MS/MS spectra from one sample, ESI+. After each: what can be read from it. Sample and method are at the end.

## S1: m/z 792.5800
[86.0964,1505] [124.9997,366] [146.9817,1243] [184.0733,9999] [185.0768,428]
Lipid PC 34:1;O2 (C42H82NO10P, [M+H]+); chains and positions are not fixed. Confidence 0.92. Retention 0.5 min.
Peak formulas, by exact mass: 86.0964 = C5H12N+ | 184.0733 = C5H15NO4P+

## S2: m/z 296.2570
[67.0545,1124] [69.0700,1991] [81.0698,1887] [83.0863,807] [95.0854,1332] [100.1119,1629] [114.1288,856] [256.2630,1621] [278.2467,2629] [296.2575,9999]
Tentative composition C18H34NO2+. Confidence 0.83. Retention 0.1 min.
Peak formulas, by exact mass: 67.0545 = C5H7+ | 69.0700 = C5H9+ | 81.0698 = C6H9+ | 83.0863 = C6H11+ | 95.0854 = C7H11+ | 100.1119 = C6H14N+ (loss of C12H20O2) | 114.1288 = C7H16N+ (loss of C11H18O2) | 278.2467 = C18H32NO+ (loss of H2O) | 296.2575 = C18H34NO2+ precursor

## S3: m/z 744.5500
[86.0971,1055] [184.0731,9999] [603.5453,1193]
Composition C41H79NO8P+; not identified further. Class: Glycerophospholipids. Confidence 1.00. Retention 3.9 min.
Peak formulas, by exact mass: 86.0971 = C5H12N+ | 184.0731 = C5H15NO4P+ | 603.5453 = C36H76O4P+ (loss of C5H3NO4)

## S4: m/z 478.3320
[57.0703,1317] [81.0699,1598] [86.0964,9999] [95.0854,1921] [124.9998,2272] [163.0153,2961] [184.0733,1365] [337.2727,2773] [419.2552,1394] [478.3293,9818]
Lipid LPC 16:0 (C24H50NO7P, [M+H-H2O]+); chains and positions are not fixed. Confidence 0.90. Retention 0.8 min.
Peak formulas, by exact mass: 57.0703 = C4H9+ | 81.0699 = C6H9+ | 86.0964 = C5H12N+ | 95.0854 = C7H11+ | 124.9998 = C2H6O4P+ | 163.0153 = C5H8O4P+ | 184.0733 = C5H15NO4P+ | 337.2727 = C21H37O3+ (loss of C3H12NO3P) | 419.2552 = C21H40O6P+ (loss of C3H9N) | 478.3293 = C24H49NO6P+ precursor

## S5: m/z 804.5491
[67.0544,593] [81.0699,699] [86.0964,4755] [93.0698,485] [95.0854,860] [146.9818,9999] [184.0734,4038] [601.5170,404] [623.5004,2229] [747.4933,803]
Likely formula C44H80NO8P ([M+Na]+, ion C44H80NNaO8P+). Class: Glycerophospholipids. Confidence 0.92. Retention 6.0 min.
Peak formulas, by exact mass: 67.0544 = C5H7+ | 81.0699 = C6H9+ | 86.0964 = C5H12N+ | 93.0698 = C7H9+ | 95.0854 = C7H11+ | 146.9818 = C2H5NaO4P+ | 747.4933 = C41H73NaO8P+ (loss of C3H7N)

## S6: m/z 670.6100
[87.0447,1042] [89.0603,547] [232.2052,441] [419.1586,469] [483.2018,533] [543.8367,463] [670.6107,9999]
Lipid Cer 42:2;O2 (C42H81NO3, [M+Na]+); chains and positions are not fixed. This ion alone may not settle the call. Confidence 0.93. Retention 6.8 min.
Peak formulas, by exact mass: 87.0447 = C4H7O2+ | 670.6107 = C42H81NNaO3+ precursor

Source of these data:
Acquired on: Q Exactive
Preparation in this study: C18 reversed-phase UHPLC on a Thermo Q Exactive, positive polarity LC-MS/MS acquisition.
Method: C18 RP-UHPLC, positive mode, Q Exactive
Run type: pooled QC
Project: ONR HumanStudy
